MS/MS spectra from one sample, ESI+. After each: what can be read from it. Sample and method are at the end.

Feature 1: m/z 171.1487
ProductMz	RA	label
55.0533	100	C4H7+
55.0745	3
56.0127	87	C2H2NO+
63.0243	17	C5H3+
72.0433	24	C3H6NO+
77.0406	19
-> C9H19N2O+; most likely C9H18N2O as [M+H]+. No structure assigned. Observed at 96 s.
Ranked candidates for C9H18N2O [M+H]+: 3-Cyclohexyl-1,1-dimethylurea, CN(C)C(=O)NC1CCCCC1: 20% | not listed: 80%

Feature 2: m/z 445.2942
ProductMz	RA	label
55.0184	28	C3H3O+
55.0544	100	C4H7+
67.0537	70	C5H7+
79.0530	48	C6H7+
81.0689	68	C6H9+
91.0526	61	C7H7+
93.0696	45	C7H9+
95.0841	36	C7H11+
105.0695	88	C8H9+
107.0858	28	C8H11+
117.0683	33	C9H9+
119.0849	85	C9H11+
129.0674	34
130.0772	25
131.0852	46	C10H11+
142.0761	47
143.0842	36	C11H11+
145.1006	26	C11H13+
155.0823	41
157.0997	40	C12H13+
169.0983	28
171.1134	41
-> C27H41O5+; most likely C27H40O5 as [M+H]+. No structure assigned. Observed at 110 s.

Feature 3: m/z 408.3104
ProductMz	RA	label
55.0541	46	C4H7+
65.0384	34	C5H5+
67.0535	36	C5H7+
71.0597	86
77.0385	33	C6H5+
79.0533	100	C6H7+
80.0554	21
81.0689	50	C6H9+
91.0527	56	C7H7+
93.0690	76	C7H9+
95.0858	19	C7H11+
105.0685	61	C8H9+
109.0632	21	C7H9O+
117.0685	21	C9H9+
119.0847	60	C9H11+
123.0786	21	C8H11O+
129.0733	19
131.0839	32	C10H11+
133.0988	24
159.1155	30	C12H15+
171.1137	21
183.1121	29
-> Ion formula C24H42NO4+; adduct and structure open. Observed at 137 s.

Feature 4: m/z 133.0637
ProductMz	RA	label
50.0126	13
51.0221	100	C4H3+
53.0393	7	C4H5+
62.0149	6
77.0380	14	C6H5+
89.0368	3
-> Precursor ion composition C9H9O+; no structure assigned. Observed at 140 s.

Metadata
Source: Antarctic bacteria
MS platform: Agilent QTOF
Medium: CGA
Title: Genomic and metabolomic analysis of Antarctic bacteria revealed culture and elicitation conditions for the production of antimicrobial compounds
